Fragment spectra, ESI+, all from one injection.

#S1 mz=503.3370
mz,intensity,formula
55.0551,20,C4H7+
67.0551,54,C5H7+
79.0550,33,C6H7+
81.0706,64,C6H9+
83.0499,28,C5H7O+
91.0547,35,C7H7+
93.0705,58,C7H9+
95.0861,100,C7H11+
105.0702,71,C8H9+
107.0861,60,C8H11+
109.1016,40,C8H13+
117.0699,16,C9H9+
119.0858,66,C9H11+
121.1013,42,C9H13+
131.0856,42,C10H11+
133.1013,45,C10H13+
135.1171,22,C10H15+
143.0858,18,C11H11+
145.1013,63,C11H13+
147.1171,54,C11H15+
149.1325,16,C11H17+
157.1010,29,C12H13+
159.1170,86,C12H15+
161.1324,28,C12H17+
163.1123,14,C11H15O+
171.1174,21,C13H15+
173.1327,32,C13H17+
175.1485,15,C13H19+
185.1327,20,C14H17+
187.1485,16,C14H19+
233.1540,15,C15H21O2+
393.2785,35,
411.2897,58,C27H39O3+ (loss of C3H8O3)
467.3171,16,C30H43O4+ (loss of 2 H2O)
485.3273,31,C30H45O5+ (loss of H2O)
503.3372,81,C30H47O6+ (precursor)
Annotation: Composition C30H47O6+; not identified further. Energy setting: 27.5.

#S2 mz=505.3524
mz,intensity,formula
59.0500,27,C3H7O+
67.0551,43,C5H7+
71.0500,37,C4H7O+
79.0550,39,C6H7+
81.0706,100,C6H9+
91.0546,28,C7H7+
93.0705,66,C7H9+
95.0861,90,C7H11+
105.0704,92,C8H9+
107.0860,80,C8H11+
109.1015,47,C8H13+
117.0703,21,C9H9+
119.0858,78,C9H11+
121.1015,71,C9H13+
127.0755,19,C7H11O2+
131.0858,52,C10H11+
133.1014,69,C10H13+
135.1169,30,C10H15+
143.0857,37,C11H11+
143.1067,24,C8H15O2+
145.1013,63,C11H13+
147.1167,53,C11H15+
157.1013,35,C12H13+
159.1171,71,C12H15+
161.1327,27,C12H17+
171.1163,33,C13H15+
173.1324,44,C13H17+
175.1484,20,C13H19+
185.1328,21,C14H17+
187.1487,22,C14H19+
393.2776,22,
411.2902,28,C27H39O3+ (loss of C3H10O3)
433.3102,22,C30H41O2+ (loss of H8O4)
451.3208,33,C30H43O3+ (loss of 3 H2O)
469.3320,34,C30H45O4+ (loss of 2 H2O)
487.3410,42,
Annotation: Composition C30H49O6+; not identified further. Energy setting: 27.5.

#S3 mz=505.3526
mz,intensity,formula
55.0550,14,C4H7+
67.0551,38,C5H7+
69.0707,22,C5H9+
71.0503,19,C4H7O+
79.0550,38,C6H7+
81.0705,75,C6H9+
91.0548,39,C7H7+
93.0705,61,C7H9+
95.0498,15,C6H7O+
95.0861,100,C7H11+
97.0654,15,C6H9O+
105.0703,69,C8H9+
107.0860,79,C8H11+
109.1016,31,C8H13+
117.0700,19,C9H9+
119.0860,62,C9H11+
121.1015,49,C9H13+
131.0858,41,C10H11+
133.1014,51,C10H13+
135.1169,25,C10H15+
143.0856,23,C11H11+
145.1014,54,C11H13+
147.1170,41,C11H15+
157.1015,29,C12H13+
159.1167,58,C12H15+
161.1323,27,C12H17+
171.1170,20,C13H15+
173.1328,30,C13H17+
185.1328,21,C14H17+
187.1488,16,C14H19+
221.1159,15,
411.2901,18,C27H39O3+ (loss of C3H10O3)
451.3202,25,
469.3294,20,
487.3423,30,C30H47O5+ (loss of H2O)
505.3517,43,C30H49O6+ (precursor)
Annotation: Composition C30H49O6+; not identified further. Energy setting: 27.5.

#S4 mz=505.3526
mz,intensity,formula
67.0550,22,C5H7+
69.0707,16,C5H9+
79.0550,29,C6H7+
81.0706,47,C6H9+
91.0548,26,C7H7+
93.0706,39,C7H9+
95.0862,59,C7H11+
105.0704,65,C8H9+
107.0860,58,C8H11+
109.1016,31,C8H13+
119.0858,100,C9H11+
121.1012,35,C9H13+
131.0859,34,C10H11+
133.1013,36,C10H13+
143.0860,26,C11H11+
145.1011,56,C11H13+
147.1170,30,C11H15+
149.1326,15,C11H17+
157.1014,40,C12H13+
159.1169,44,C12H15+
161.1330,32,C12H17+
169.1015,14,C13H13+
171.1169,26,C13H15+
173.1329,31,C13H17+
175.1482,28,C13H19+
185.1321,31,C14H17+
187.1483,43,C14H19+
199.1486,36,C15H19+
201.1636,35,C15H21+
213.1640,22,C16H21+
387.3057,24,C29H39+
395.2936,25,
405.3153,65,C29H41O+
423.3230,26,
433.3107,49,C30H41O2+ (loss of H8O4)
451.3214,61,C30H43O3+ (loss of 3 H2O)
Annotation: Likely formula C30H48O6 ([M+H]+, ion C30H49O6+). Likely class: Prenol lipids. Energy setting: 27.5.
Chance of each structure for C30H48O6 [M+H]+: Myrianthic acid, CC1CCC2(C(=O)O)CCC3(C)C(=CCC4C5(C)CC(O)C(O)C(C)(CO)C5CCC43C)C2C1(C)O, p=6% | CC1(C)CCC23C(=O)OC4(CCC5C6(C)CC(O)C(O)C(C)(CO)C6CCC5(C)C4(C)CC2O)C3C1, p=5% | not listed, p=89%

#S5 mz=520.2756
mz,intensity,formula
55.0552,7,C4H7+
67.0551,9,C5H7+
69.0343,6,C4H5O+
69.0707,10,C5H9+
71.0500,26,C4H7O+
73.0654,6,C4H9O+
79.0550,14,C6H7+
81.0706,27,C6H9+
85.0292,11,C4H5O2+
91.0549,12,C7H7+
93.0706,28,C7H9+
95.0862,36,C7H11+
97.0290,6,C5H5O2+
97.0652,7,C6H9O+
105.0190,7,C3H5O4+
105.0704,31,C8H9+
107.0861,32,C8H11+
109.1016,17,C8H13+
119.0860,12,C9H11+
121.1015,17,C9H13+
123.1173,8,C9H15+
125.0964,24,C8H13O+
127.0391,8,C6H7O3+
131.0859,7,C10H11+
133.1014,51,C10H13+
143.1068,39,C8H15O2+
145.1014,10,C11H13+
147.1170,18,C11H15+
149.1327,35,C11H17+
159.1172,9,C12H15+
161.1328,7,C12H17+
167.1433,100,C11H19O+
201.1640,13,C15H21+
219.1745,50,C15H23O+
226.1802,9,C13H24NO2+
237.1856,7,C15H25O2+
Annotation: Likely formula C24H38O11 ([M+NH4]+, ion C24H42NO11+). Energy setting: 27.5.

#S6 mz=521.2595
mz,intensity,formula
69.0344,4,C4H5O+
69.0706,2,
70.0887,3,
73.0293,4,C3H5O2+
81.0704,3,
83.0139,4,
83.0496,3,
85.0290,8,C4H5O2+
93.0703,3,
95.0860,3,
97.0289,4,
99.0810,17,C6H11O+
101.0602,4,C5H9O2+
105.0702,2,
107.0859,7,C8H11+
109.1015,3,
111.0809,2,
121.1016,10,C9H13+
125.0966,5,C8H13O+
131.0856,2,
133.1013,11,C10H13+
135.0804,4,
135.1171,3,
137.0965,3,
139.0752,4,C8H11O2+
139.1119,3,
149.0963,13,C10H13O+
149.1322,4,
151.1120,5,C10H15O+
153.0915,3,
163.1478,5,C12H19+
173.1328,6,C13H17+
181.1587,3,
191.1432,14,C13H19O+
209.1538,100,C13H21O2+
227.1644,37,C13H23O3+
Annotation: Composition C24H41O12+; not identified further. Energy setting: 27.5.

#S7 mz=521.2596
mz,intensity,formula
69.0343,11,C4H5O+
71.0498,5,C4H7O+
73.0290,9,C3H5O2+
81.0704,5,C6H9+
85.0291,18,C4H5O2+
93.0702,6,C7H9+
95.0497,63,C6H7O+
95.0861,7,C7H11+
97.0289,12,C5H5O2+
97.0650,5,C6H9O+
99.0444,20,C5H7O2+
103.0547,11,C8H7+
105.0703,7,C8H9+
107.0858,8,C8H11+
109.0648,8,C7H9O+
109.1014,10,C8H13+
115.0388,5,C5H7O3+
121.1015,9,C9H13+
125.0964,10,C8H13O+
127.0388,5,C6H7O3+
131.0494,18,C9H7O+
133.1013,16,C10H13+
134.0966,7,
145.0495,5,C6H9O4+
147.1168,7,C11H15+
149.0960,13,C10H13O+
151.1127,6,C10H15O+
153.0910,29,C9H13O2+
163.0392,12,C9H7O3+
163.0756,6,C10H11O2+
165.1275,5,C11H17O+
173.1326,5,C13H17+
191.1433,14,C13H19O+
207.1378,5,C13H19O2+
209.1537,100,C13H21O2+
227.1640,33,C13H23O3+
Annotation: Composition C24H41O12+; not identified further. Energy setting: 27.5.

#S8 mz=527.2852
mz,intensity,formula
55.0188,10,C3H3O+
55.0551,27,C4H7+
57.0344,15,C3H5O+
61.0293,17,C2H5O2+
67.0551,37,C5H7+
69.0343,23,C4H5O+
69.0707,23,C5H9+
79.0549,25,C6H7+
81.0342,29,C5H5O+
81.0706,29,C6H9+
83.0497,9,C5H7O+
83.0862,12,C6H11+
85.0291,23,C4H5O2+
91.0548,19,C7H7+
93.0705,19,C7H9+
95.0498,13,C6H7O+
95.0862,15,C7H11+
97.0290,22,C5H5O2+
97.1017,17,C7H13+
105.0703,15,C8H9+
107.0496,9,C7H7O+
107.0860,16,C8H11+
109.0286,9,C6H5O2+
109.1016,13,C8H13+
119.0859,13,C9H11+
125.0963,17,C8H13O+
127.0393,9,C6H7O3+
189.1124,11,C9H17O4+
211.1329,9,C12H19O3+
223.1330,17,C13H19O3+
273.1849,21,C18H25O2+
291.1956,100,C18H27O3+
347.2218,8,C21H31O4+
365.2325,35,C21H33O5+
509.2749,9,C27H41O9+ (loss of H2O)
527.2853,31,C27H43O10+ (precursor)
Annotation: Composition C27H43O10+; not identified further. Energy setting: 27.5.

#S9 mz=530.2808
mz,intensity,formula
55.0551,16,C4H7+
57.0344,15,C3H5O+
59.0500,38,C3H7O+
61.0291,3,
67.0551,62,C5H7+
69.0341,6,C4H5O+
69.0706,5,C5H9+
70.0658,5,
71.0500,6,C4H7O+
79.0549,9,C6H7+
81.0343,6,C5H5O+
81.0705,13,C6H9+
83.0496,4,C5H7O+
83.0862,11,C6H11+
85.0289,7,C4H5O2+
86.0970,7,
87.0447,88,C4H7O2+
91.0548,8,C7H7+
93.0702,4,C7H9+
95.0860,6,C7H11+
97.0288,6,C5H5O2+
97.1017,10,C7H13+
99.0444,6,C5H7O2+
107.0862,7,C8H11+
109.1015,65,C8H13+
111.0806,3,
119.0860,8,C9H11+
125.0962,11,C8H13O+
137.0961,3,
155.1064,7,C9H15O2+
163.0389,5,C9H7O3+
163.1115,3,
173.1173,39,C9H17O3+
229.1434,100,C12H21O4+
257.1389,15,C13H21O5+
333.1902,9,
Annotation: Likely formula C22H40O13 ([M+NH4]+, ion C22H44NO13+). Energy setting: 27.5.

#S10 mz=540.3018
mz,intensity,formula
67.0550,6,C5H7+
69.0343,11,C4H5O+
69.0707,15,C5H9+
71.0499,5,C4H7O+
73.0292,14,C3H5O2+
81.0705,12,C6H9+
83.0863,8,C6H11+
85.0292,21,C4H5O2+
87.0447,6,C4H7O2+
93.0704,10,C7H9+
95.0861,24,C7H11+
97.0289,22,C5H5O2+
97.0654,12,C6H9O+
99.0446,8,C5H7O2+
105.0704,8,C8H9+
107.0861,17,C8H11+
109.0653,10,C7H9O+
109.1016,25,C8H13+
115.0394,9,C5H7O3+
115.0757,13,C6H11O2+
119.0859,18,C9H11+
121.1014,8,C9H13+
123.0806,6,C8H11O+
123.1171,8,C9H15+
127.0394,5,C6H7O3+
133.0496,9,C5H9O4+
133.1013,32,C10H13+
135.1169,37,C10H15+
137.0964,6,C9H13O+
145.0499,8,C6H9O4+
147.0443,11,C9H7O2+
149.1324,11,C11H17+
175.1483,52,C13H19+
177.1641,6,C13H21+
193.1589,78,C13H21O+
211.1694,100,C13H23O2+
Annotation: Likely formula C24H42O12 ([M+NH4]+, ion C24H46NO12+). Energy setting: 27.5.

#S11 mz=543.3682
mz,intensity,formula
55.0551,14,C4H7+
67.0551,25,C5H7+
69.0707,8,C5H9+
79.0550,20,C6H7+
81.0343,6,C5H5O+
81.0706,22,C6H9+
83.0863,8,C6H11+
91.0549,16,C7H7+
93.0705,20,C7H9+
95.0497,6,C6H7O+
95.0861,14,C7H11+
97.1017,10,C7H13+
105.0703,14,C8H9+
107.0860,12,C8H11+
109.1017,8,C8H13+
117.0702,9,C9H9+
119.0859,10,C9H11+
121.1014,7,C9H13+
125.0964,8,C8H13O+
129.0703,6,C10H9+
131.0857,14,C10H11+
133.1011,6,C10H13+
135.1170,6,C10H15+
143.0857,6,C11H11+
145.1013,11,C11H13+
155.0854,4,C12H11+
157.1015,5,C12H13+
159.1168,5,C12H15+
163.1121,5,C11H15O+
227.1273,11,C12H19O4+
299.2374,8,C21H31O+
433.3100,4,C30H41O2+
451.3212,8,C30H43O3+ (loss of C3H8O3)
469.3307,5,
525.3575,12,C33H49O5+ (loss of H2O)
543.3686,100,C33H51O6+ (precursor)
Annotation: Composition C33H51O6+; not identified further. Energy setting: 27.5.

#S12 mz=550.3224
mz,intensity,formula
53.0394,6,C4H5+
55.0551,14,C4H7+
57.0343,6,C3H5O+
67.0550,30,C5H7+
69.0342,15,C4H5O+
69.0707,22,C5H9+
73.0292,21,C3H5O2+
79.0550,19,C6H7+
81.0706,57,C6H9+
83.0862,7,C6H11+
85.0290,29,C4H5O2+
91.0548,23,C7H7+
93.0704,68,C7H9+
95.0862,60,C7H11+
97.0290,26,C5H5O2+
105.0704,57,C8H9+
107.0860,60,C8H11+
109.1016,99,C8H13+
111.0809,14,C7H11O+
115.0394,10,C5H7O3+
119.0858,47,C9H11+
121.1014,32,C9H13+
123.1172,16,C9H15+
125.0964,5,C8H13O+
127.0394,10,C6H7O3+
133.0498,12,C5H9O4+
133.1013,29,C10H13+
135.1170,50,C10H15+
145.0494,12,C6H9O4+
145.1009,6,C11H13+
147.1169,63,C11H15+
161.1329,21,C12H17+
165.1277,6,C11H17O+
175.1484,9,C13H19+
203.1797,100,C15H23+
221.1899,12,C15H25O+
Annotation: Likely formula C26H44O11 ([M+NH4]+, ion C26H48NO11+). Likely class: Prenol lipids. Energy setting: 27.5.

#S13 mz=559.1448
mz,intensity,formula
135.0443,2,
152.0618,2,
163.0387,3,
177.0701,2,
189.0544,2,
191.0338,2,
205.0654,3,
208.0521,3,
212.0468,2,
219.0441,2,
223.0746,2,
233.0602,3,
236.0468,53,C15H8O3+•
237.0546,21,C15H9O3+
240.0418,6,
246.0312,8,
247.0389,2,
249.0543,3,
250.0630,3,
251.0704,4,
264.0418,20,
265.0493,9,C16H9O4+
279.0291,7,
279.0652,13,C17H11O4+
289.0493,3,
292.0365,100,
293.0440,3,
307.0599,11,C18H11O5+
311.0912,19,C18H15O5+
335.0549,90,C19H11O6+
339.0863,40,C19H15O6+
352.0564,3,
367.0812,82,C20H15O7+
Annotation: Best ion formula, uncertain: C27H27O13+. Energy setting: 27.5.

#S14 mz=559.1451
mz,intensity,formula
89.0392,10,C7H5+
91.0549,6,C7H7+
105.0338,4,
117.0337,7,C8H5O+
118.0416,10,C8H6O+•
119.0495,5,C8H7O+
129.0337,7,C9H5O+
133.0284,6,C8H5O2+
135.0444,5,C8H7O2+
145.0285,19,C9H5O2+
146.0360,4,
147.0444,8,C9H7O2+
161.0232,3,
162.0317,5,
163.0391,12,C9H7O3+
173.0235,40,
175.0388,3,
177.0546,9,C10H9O3+
177.0701,5,C14H9+
189.0547,38,C11H9O3+
191.0344,5,C10H7O4+
203.0341,19,C11H7O4+
204.0417,21,C11H8O4+•
205.0493,14,C11H9O4+
205.0653,9,C15H9O+
223.0757,6,C15H11O2+
233.0597,10,C16H9O2+
251.0704,5,C16H11O3+
261.0546,8,C17H9O3+
279.0645,7,
289.0493,5,
307.0599,12,C18H11O5+
317.0430,3,
335.0551,23,C19H11O6+
349.0708,100,C20H13O6+
367.0812,64,C20H15O7+
Annotation: Likely formula C27H26O13 ([M+H]+, ion C27H27O13+). Energy setting: 27.5.

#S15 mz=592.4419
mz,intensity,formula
55.0551,30,C4H7+
57.0344,13,C3H5O+
57.0708,36,C4H9+
67.0551,50,C5H7+
69.0707,12,C5H9+
71.0863,24,C5H11+
79.0549,18,C6H7+
81.0706,32,C6H9+
83.0862,16,C6H11+
85.0290,10,C4H5O2+
85.1019,10,C6H13+
87.0446,6,C4H7O2+
91.0548,8,C7H7+
93.0704,12,C7H9+
95.0861,29,C7H11+
97.1018,17,C7H13+
105.0703,5,C8H9+
107.0860,11,C8H11+
109.1016,32,C8H13+
121.1015,7,C9H13+
125.0964,18,C8H13O+
173.1176,11,C9H17O3+
199.1327,12,C11H19O3+
229.1435,39,C12H21O4+
239.2368,5,C16H31O+
261.2223,9,C18H29O+
262.2250,9,
301.1642,13,
313.2736,100,C19H37O3+
314.2769,16,
335.2564,9,
336.2613,11,
455.3755,10,C27H51O5+
467.3730,18,C28H51O5+
539.3924,6,
574.4916,7,
Annotation: Likely formula C31H58O9 ([M+NH4]+, ion C31H62NO9+). Energy setting: 27.5.

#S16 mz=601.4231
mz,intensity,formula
67.0550,11,C5H7+
79.0550,11,C6H7+
81.0706,16,C6H9+
91.0547,21,C7H7+
93.0704,29,C7H9+
95.0860,18,C7H11+
105.0702,31,C8H9+
107.0859,18,C8H11+
117.0701,8,C9H9+
119.0857,37,C9H11+
121.1014,16,C9H13+
123.0805,11,C8H11O+
131.0858,15,C10H11+
133.1012,19,C10H13+
135.0807,11,C9H11O+
137.0961,12,C9H13O+
143.0856,12,C11H11+
145.1012,27,C11H13+
147.0805,19,C10H11O+
151.0753,11,C9H11O2+
157.1012,18,C12H13+
159.1171,16,C12H15+
163.1114,8,C11H15O+
165.0911,40,C10H13O2+
169.1012,8,C13H13+
171.1169,9,C13H15+
181.1224,10,C11H17O2+
203.1428,12,C14H19O+
221.1534,100,C14H21O2+
222.1572,12,
353.2427,8,
441.2967,10,
491.3504,9,
521.3579,13,
583.4142,14,C40H55O3+ (loss of H2O)
601.4229,43,C40H57O4+ (precursor)
Annotation: Composition C40H57O4+; not identified further. Likely class: Prenol lipids. Energy setting: 27.5.

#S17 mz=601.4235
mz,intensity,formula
67.0550,13,C5H7+
79.0550,13,C6H7+
81.0705,21,C6H9+
91.0548,26,C7H7+
93.0704,38,C7H9+
95.0861,23,C7H11+
105.0703,36,C8H9+
107.0860,22,C8H11+
109.0652,10,C7H9O+
117.0703,11,C9H9+
119.0858,44,C9H11+
121.1015,21,C9H13+
123.0808,15,C8H11O+
131.0857,17,C10H11+
133.1013,22,C10H13+
135.0807,12,C9H11O+
137.0963,13,C9H13O+
143.0855,15,C11H11+
145.1013,31,C11H13+
147.0804,22,C10H11O+
151.0756,11,C9H11O2+
157.1012,22,C12H13+
159.1169,18,C12H15+
163.1116,10,C11H15O+
165.0911,51,C10H13O2+
169.1013,10,C13H13+
171.1169,13,C13H15+
181.1222,11,C11H17O2+
203.1431,18,C14H19O+
221.1536,100,C14H21O2+
222.1573,10,
441.2962,11,
491.3513,10,
521.3605,15,
583.4144,11,C40H55O3+ (loss of H2O)
601.4241,39,C40H57O4+ (precursor)
Annotation: Composition C40H57O4+; not identified further. Likely class: Prenol lipids. Energy setting: 27.5.

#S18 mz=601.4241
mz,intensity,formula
67.0550,15,C5H7+
79.0549,13,C6H7+
81.0705,21,C6H9+
91.0548,24,C7H7+
93.0704,37,C7H9+
95.0860,23,C7H11+
105.0703,42,C8H9+
107.0860,26,C8H11+
109.1016,14,C8H13+
117.0703,13,C9H9+
119.0858,46,C9H11+
121.1015,23,C9H13+
123.0807,18,C8H11O+
131.0856,19,C10H11+
133.1013,25,C10H13+
135.0805,11,C9H11O+
135.1169,10,C10H15+
137.0962,13,C9H13O+
143.0856,19,C11H11+
145.1012,32,C11H13+
147.0804,20,C10H11O+
147.1169,9,C11H15+
151.0754,10,C9H11O2+
157.1013,25,C12H13+
159.1168,21,C12H15+
165.0911,37,C10H13O2+
169.1010,11,C13H13+
171.1169,12,C13H15+
183.1170,9,C14H15+
185.1328,11,C14H17+
197.1327,10,C15H17+
203.1430,15,C14H19O+
221.1535,100,C14H21O2+
521.3591,12,
583.4154,12,C40H55O3+ (loss of H2O)
601.4244,38,C40H57O4+ (precursor)
Annotation: Composition C40H57O4+; not identified further. Likely class: Prenol lipids. Energy setting: 27.5.

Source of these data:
Organism listed for the study: Gardenia jasminoides
Instrument: Q Exactive
Project: Reference metabolome of Gardenia jasminoides, several tissues, redundant spectra removed
